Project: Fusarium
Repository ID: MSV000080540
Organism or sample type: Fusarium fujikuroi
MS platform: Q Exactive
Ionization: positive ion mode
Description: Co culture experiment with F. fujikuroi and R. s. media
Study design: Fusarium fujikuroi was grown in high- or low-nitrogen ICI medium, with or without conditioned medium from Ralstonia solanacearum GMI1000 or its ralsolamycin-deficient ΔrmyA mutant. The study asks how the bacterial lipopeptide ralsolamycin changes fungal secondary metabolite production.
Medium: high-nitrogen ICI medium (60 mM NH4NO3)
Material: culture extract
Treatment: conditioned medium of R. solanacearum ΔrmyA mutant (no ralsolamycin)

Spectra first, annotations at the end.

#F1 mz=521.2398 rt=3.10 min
86.0609:11 (C4H8NO+)
89.0608:3
107.0501:3
115.0758:4 (C6H11O2+)
120.0813:11 (C8H10N+)
143.0711:2
233.1286:3
233.9832:3
257.1010:3
261.1235:100 (C14H17N2O3+)
262.1267:16
289.0375:4
290.0447:5
291.0759:4 (C17H11N2O3+)
307.0486:5
333.0537:6
336.0536:2
361.0490:2
464.1710:3
#F2 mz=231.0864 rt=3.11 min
57.0346:8 (C3H5O+)
59.0503:6 (C3H7O+)
61.0295:6 (C2H5O2+)
71.0138:100 (C3H3O2+)
71.0501:5 (C4H7O+)
73.0658:45 (C4H9O+)
83.0499:6 (C5H7O+)
85.0292:11 (C4H5O2+)
86.0973:20
87.0449:10 (C4H7O2+)
89.0242:24 (C3H5O3+)
99.0085:6 (C4H3O3+)
101.0241:20 (C4H5O3+)
101.0604:12 (C5H9O2+)
103.0397:12 (C4H7O3+)
112.0761:9
115.0394:11 (C5H7O3+)
115.0758:6 (C6H11O2+)
117.0550:16 (C5H9O3+)
128.1075:11
133.0284:5 (C8H5O2+)
143.0706:11
158.0816:7
159.0293:5 (C6H7O5+)
159.0656:6 (C7H11O4+)
168.0495:6
198.0513:7
231.0869:17 (precursor)
#F3 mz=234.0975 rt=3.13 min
67.0552:4
73.0658:12 (C4H9O+)
79.0551:3
81.0708:3
83.0499:2
87.0448:2
97.0656:3
101.0604:5 (C5H9O2+)
111.0445:21 (C6H7O2+)
113.0601:2
125.0603:3
129.0552:100 (C6H9O3+)
130.0584:7
143.0706:24
157.0496:2
171.0653:24 (C8H11O4+)
172.0687:2
189.0760:7 (C8H13O5+)
217.0706:3
#F4 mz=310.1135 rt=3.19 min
55.0555:5 (C4H7+)
57.0346:12 (C3H5O+)
73.0658:59 (C4H9O+)
101.0242:10 (C4H5O3+)
101.0605:21 (C5H9O2+)
111.0445:5 (C6H7O2+)
115.0758:23 (C6H11O2+)
117.0551:72 (C5H9O3+)
121.0653:38 (C8H9O+)
129.0554:13 (C6H9O3+)
135.0657:15 (C5H11O4+)
143.0707:59
145.0501:7 (C6H9O4+)
149.0121:5
159.0654:100 (C7H11O4+)
160.0690:9
175.0606:6 (C7H11O5+)
187.0603:8 (C8H11O5+)
189.0760:7 (C8H13O5+)
201.0763:12 (C9H13O5+)
215.0557:8 (C9H11O6+)
217.0387:7
222.1104:6
233.0656:10 (C9H13O7+)
235.0488:5
242.9955:7
273.1330:12
291.0817:6
#F5 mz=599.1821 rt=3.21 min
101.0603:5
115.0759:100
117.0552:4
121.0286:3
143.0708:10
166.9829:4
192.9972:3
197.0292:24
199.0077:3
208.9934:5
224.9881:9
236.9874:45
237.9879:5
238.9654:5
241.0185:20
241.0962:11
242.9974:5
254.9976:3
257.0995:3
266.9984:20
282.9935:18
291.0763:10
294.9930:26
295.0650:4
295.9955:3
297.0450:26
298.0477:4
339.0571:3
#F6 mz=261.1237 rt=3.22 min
55.0553:2
73.0658:13 (C4H9O+)
86.0609:33 (C4H8NO+)
89.0243:3
114.0554:13 (C5H8NO2+)
117.0552:5 (C5H9O3+)
120.0813:100 (C8H10N+)
121.0847:8
131.0498:2
143.0707:3
170.0688:4
171.0652:3
173.0485:2
189.0759:5
191.0600:2
202.1076:3
233.1288:8 (C13H17N2O2+)
261.1235:82 (precursor)
#F7 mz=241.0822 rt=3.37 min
73.0658:2
99.0448:2
115.0758:6 (C6H11O2+)
121.0289:8 (C7H5O2+)
131.0344:4
136.0523:14 (C8H8O2+•)
163.0504:3
164.0342:2
173.0448:3
173.0810:2
180.9846:3
182.0452:100 (C8H8NO4+)
183.0487:9
187.1233:10
199.0717:56 (C8H11N2O4+)
200.0752:6
215.1182:9
241.0813:4 (precursor)
#F8 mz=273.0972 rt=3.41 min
71.0502:3
73.0658:100 (C4H9O+)
74.0691:2
85.0292:36 (C4H5O2+)
87.0448:2
101.0240:23 (C4H5O3+)
101.0604:34 (C5H9O2+)
103.0396:9 (C4H7O3+)
111.0445:3
113.0601:6 (C6H9O2+)
117.0550:5 (C5H9O3+)
129.0185:2
129.0549:4
131.0343:36 (C5H7O4+)
141.0552:4
143.0705:6
155.0703:5 (C8H11O3+)
157.0859:3
171.0652:3
173.0812:5 (C8H13O4+)
183.0650:4
185.0811:13 (C9H13O4+)
201.0760:14 (C9H13O5+)
203.0231:5
203.0917:28 (C9H15O5+)
221.0334:5
271.1148:3
273.0950:4 (precursor)
#F9 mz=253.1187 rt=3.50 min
73.0658:5 (C4H9O+)
86.0972:5 (C5H12N+)
107.0497:5 (C7H7O+)
113.9641:7
117.0550:4 (C5H9O3+)
121.0288:8 (C7H5O2+)
131.0706:2
131.9746:3
132.0118:5
135.0443:3
143.0706:19
151.0390:9 (C8H7O3+)
179.0341:4
181.0862:2
207.1132:3
208.0971:3
211.1443:12
217.0983:3
226.0533:3
235.1077:100 (C12H15N2O3+)
236.1110:15
253.1182:30 (precursor)
#F10 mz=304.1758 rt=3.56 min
57.0347:12 (C3H5O+)
71.0502:17 (C4H7O+)
73.0658:67 (C4H9O+)
85.0292:43 (C4H5O2+)
86.0972:15
87.0449:13 (C4H7O2+)
89.0607:7 (C4H9O2+)
95.0499:7 (C6H7O+)
99.0449:7 (C5H7O2+)
101.0240:17 (C4H5O3+)
101.0604:30 (C5H9O2+)
103.0396:10 (C4H7O3+)
111.0445:11 (C6H7O2+)
113.0602:36 (C6H9O2+)
115.0395:11 (C5H7O3+)
115.0759:31 (C6H11O2+)
117.0551:25 (C5H9O3+)
120.0814:7
129.0550:22 (C6H9O3+)
131.0344:12 (C5H7O4+)
132.0120:18
143.0706:100
145.0499:15 (C6H9O4+)
183.0654:11
187.0606:9 (C8H11O5+)
201.0762:20 (C9H13O5+)
259.1112:11
276.0094:12
#F11 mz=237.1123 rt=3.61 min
55.0553:4
57.0710:3
62.0196:4
73.0658:100 (C4H9O+)
74.0691:5
83.0863:2
91.0550:7 (C7H7+)
101.0604:9 (C5H9O2+)
105.0340:4
107.0497:47 (C7H7O+)
108.0529:3
113.0602:9 (C6H9O2+)
119.0495:24 (C8H7O+)
123.0445:5 (C7H7O2+)
131.0707:26 (C6H11O3+)
137.0601:54 (C8H9O2+)
138.0636:5
143.0704:3
147.0440:6 (C9H7O2+)
165.0549:8 (C9H9O3+)
178.0326:5
178.9461:4
181.1228:5 (C11H17O2+)
185.0065:4
196.9568:4
201.0759:3
235.1687:3
237.1119:22 (precursor)
#F12 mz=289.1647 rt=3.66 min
57.0346:10 (C3H5O+)
61.0295:3
71.0501:24 (C4H7O+)
73.0658:59 (C4H9O+)
74.0691:3
75.0451:2
85.0292:3
86.0608:5
87.0449:4
99.0448:100 (C5H7O2+)
100.0480:5
101.0240:14 (C4H5O3+)
101.0604:19 (C5H9O2+)
115.0394:5 (C5H7O3+)
115.0759:2
117.0550:77 (C5H9O3+)
118.0584:4
127.0394:15 (C6H7O3+)
127.0757:5 (C7H11O2+)
143.0706:7
145.0498:59 (C6H9O4+)
146.0531:4
171.1018:10 (C9H15O3+)
199.0968:17 (C10H15O4+)
200.1003:2
217.0712:12 (C9H13O6+)
217.1068:12 (C10H17O5+)
289.1639:7 (precursor)
#F13 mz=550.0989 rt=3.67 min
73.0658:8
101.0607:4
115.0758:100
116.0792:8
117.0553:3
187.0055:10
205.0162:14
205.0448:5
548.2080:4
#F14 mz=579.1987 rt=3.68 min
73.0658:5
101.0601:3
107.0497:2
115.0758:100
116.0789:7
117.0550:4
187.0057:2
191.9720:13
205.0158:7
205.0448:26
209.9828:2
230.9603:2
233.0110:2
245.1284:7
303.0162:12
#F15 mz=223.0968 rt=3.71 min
57.0346:33 (C3H5O+)
62.0196:18
73.0658:41 (C4H9O+)
75.0450:41 (C3H7O2+)
101.0605:15 (C5H9O2+)
103.0397:16 (C4H7O3+)
103.0549:20 (C8H7+)
105.0378:19
107.0497:28 (C7H7O+)
111.9849:50
113.9642:16
115.0758:76 (C6H11O2+)
121.0288:48 (C7H5O2+)
121.0653:100 (C8H9O+)
123.0445:44 (C7H7O2+)
129.9955:17
131.0493:16 (C9H7O+)
134.9791:28
141.9587:18
152.9894:30
155.9751:33
156.9823:27
159.9690:17
177.9568:30
181.0862:23 (C10H13O3+)
200.9724:42
206.0279:19
223.0955:33 (precursor)
#F16 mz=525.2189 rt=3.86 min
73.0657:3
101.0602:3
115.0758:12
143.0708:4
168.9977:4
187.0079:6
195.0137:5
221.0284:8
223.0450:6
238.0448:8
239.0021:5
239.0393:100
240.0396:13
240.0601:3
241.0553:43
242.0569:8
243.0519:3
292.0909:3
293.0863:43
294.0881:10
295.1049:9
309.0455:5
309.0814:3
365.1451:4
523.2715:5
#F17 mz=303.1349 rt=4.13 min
68.0505:23 (C4H6N+)
70.0662:4 (C4H8N+)
71.0501:4
73.0658:10 (C4H9O+)
86.0609:16 (C4H8NO+)
101.0241:6 (C4H5O3+)
101.0605:7 (C5H9O2+)
103.0397:7 (C4H7O3+)
111.0446:4 (C6H7O2+)
113.0602:5 (C6H9O2+)
115.0394:4
115.0758:13 (C6H11O2+)
117.0549:6 (C5H9O3+)
120.0812:74 (C8H10N+)
121.0847:7
129.0551:6 (C6H9O3+)
143.0706:7
159.0654:5 (C7H11O4+)
173.0810:6 (C8H13O4+)
187.1234:19 (C12H15N2+)
215.1182:46 (C13H15N2O+)
216.1216:8
233.1284:7 (C13H17N2O2+)
243.1130:12 (C14H15N2O2+)
244.1173:5
261.1234:100 (C14H17N2O3+)
262.1267:18
303.1340:4 (precursor)
#F18 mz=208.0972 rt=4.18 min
73.0658:3
107.0497:2
120.0813:100 (C8H10N+ phenylalanine immonium)
121.0846:10
149.0600:2 (C9H9O2+ from *C(Cc1ccccc1)C(=O)O)
162.0914:17 (C10H12NO+)
163.0950:2
166.0864:41 (C9H12NO2+)
167.0899:5
#F19 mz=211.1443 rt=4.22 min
69.0345:2 (C4H5O+)
70.0662:17 (C4H8N+)
72.0818:5 (C4H10N+)
73.0658:1
83.0498:2 (C5H7O+)
86.0973:45 (C5H12N+)
87.1006:2
88.0766:2 (C4H10NO+)
98.0608:7 (C5H8NO+)
107.0498:1
113.0240:1
113.0602:1
114.0917:2 (C6H12NO+)
120.0813:16 (C8H10N+)
121.0847:24
122.0882:3
139.0391:1
140.1437:5 (C9H18N+)
162.0919:1
163.0949:4
166.0864:3 (C9H12NO2+)
167.0900:9
168.0918:3
168.1387:3 (C10H18NO+)
183.1496:7 (C10H19N2O+)
185.1653:7
187.0275:2
211.1444:100 (precursor)
#F20 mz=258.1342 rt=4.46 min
71.0138:83 (C3H3O2+)
71.0501:5 (C4H7O+)
73.0658:62 (C4H9O+)
81.0707:6 (C6H9+)
86.0973:8 (C5H12N+)
87.0449:9 (C4H7O2+)
89.0242:14 (C3H5O3+)
98.0608:9 (C5H8NO+)
101.0604:100 (C5H9O2+)
109.0652:5 (C7H9O+)
115.0395:9 (C5H7O3+)
115.0758:14 (C6H11O2+)
116.0711:8 (C5H10NO2+)
127.0758:8 (C7H11O2+)
143.0706:12
144.0656:21 (C6H10NO3+)
145.0497:5 (C6H9O4+)
153.0912:8 (C9H13O2+)
157.0498:9 (C7H9O4+)
158.0812:12 (C7H12NO3+)
159.0290:14 (C6H7O5+)
159.0653:10 (C7H11O4+)
181.0862:22 (C10H13O3+)
186.0765:52 (C8H12NO4+)
187.0792:5
217.0707:10
240.1230:25 (C12H18NO4+)
258.1331:10 (precursor)
#F21 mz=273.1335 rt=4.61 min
55.0188:3
73.0658:16 (C4H9O+)
101.0240:15 (C4H5O3+)
101.0605:6 (C5H9O2+)
111.0446:4
155.0704:100 (C8H11O3+)
156.0738:10
171.0654:3
173.0812:3
183.0656:43 (C9H11O4+)
184.0689:5
201.0760:5 (C9H13O5+)
255.1229:2
273.1330:2 (precursor)
#F22 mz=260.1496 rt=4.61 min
69.0710:3
71.0138:3
73.0658:28 (C4H9O+)
85.0292:4 (C4H5O2+)
86.0608:31 (C4H8NO+)
87.0449:3
101.0241:4 (C4H5O3+)
101.0604:8 (C5H9O2+)
103.0398:2
114.0555:2
115.0395:5 (C5H7O3+)
115.0758:100 (C6H11O2+)
116.0789:7
117.0551:4
120.0812:17 (C8H10N+)
128.0711:4
129.0553:2
143.0706:8
144.0649:2
145.0499:2
157.0498:2
171.0653:3
181.0863:2
186.0765:5 (C8H12NO4+)
187.0605:2
189.0761:3
200.1287:2
240.1229:4

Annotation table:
F1 (521.2398): The ion is C28H33N4O6+. Likely class: Carboxylic acids and derivatives. Confidence 1.00.
F2 (231.0864): Formula C10H14O6 ([M+H]+), rings plus double bonds: 4. No structure assigned.
F3 (234.0975): C9H16NO6+; most likely C9H12O6 as [M+NH4]+. No structure assigned. Confidence 0.90.
F4 (310.1135): C11H20NO9+; most likely C11H16O9 as [M+NH4]+. No structure assigned.
F5 (599.1821): Unassigned.
F6 (261.1237): C14H17N2O3+; most likely C14H16N2O3 as [M+H]+. No structure assigned. Likely class: Carboxylic acids and derivatives.
Chance of each structure for C14H16N2O3 [M+H]+: cyclo(Phe-4-Hyp), O=C1C(Cc2ccccc2)N=C(O)C2CC(O)CN12: 21%; cyclo(-L-Phe-D-6-Hyp), O=C1C(Cc2ccccc2)N=C(O)C2(O)CCCN12: 16%; none of these: 63%
F7 (241.0822): C10H13N2O5+; most likely C10H12N2O5 as [M+H]+. No structure assigned. Likely class: Phenols.
F8 (273.0972): Ion formula probably C12H17O7+. Confidence 0.72.
F9 (253.1187): Level 4: C12H16N2O4 | [M+H]+.
F10 (304.1758): The ion is C14H26NO6+. Confidence 0.98.
F11 (237.1123): C13H17O4+; most likely C13H16O4 as [M+H]+. No structure assigned.
F12 (289.1647): Ion formula probably C14H25O6+. Confidence 0.65.
F13 (550.0989): Unassigned.
F14 (579.1987): No confident match or formula.
F15 (223.0968): C12H15O4+; most likely C12H14O4 as [M+H]+. No structure assigned.
Chance of each structure for C12H14O4 [M+H]+: CCC(=O)OCC1COc2ccccc2O1 (in silico): 7%; 2-[[2-(oxiran-2-ylmethoxy)phenoxy]methyl]oxirane, c1ccc(OCC2CO2)c(OCC2CO2)c1: 5%; none of these: 88%
F16 (525.2189): Unassigned.
F17 (303.1349): C16H19N2O4+; most likely C16H18N2O4 as [M+H]+. No structure assigned. Likely class: Carboxylic acids and derivatives.
F18 (208.0972): [M+H]+ of N-acetylphenylalanine (C11H13NO3); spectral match. CC(=O)NC(Cc1ccccc1)C(=O)O
F19 (211.1443): The ion is C11H19N2O2+. Likely class: Carboxylic acids and derivatives. Confidence 0.98.
F20 (258.1342): Ion formula probably C12H20NO5+.
F21 (273.1335): Best formula C13H20O6 as [M+H]+; not identified further.
F22 (260.1496): The ion is C12H22NO5+. Confidence 0.94.
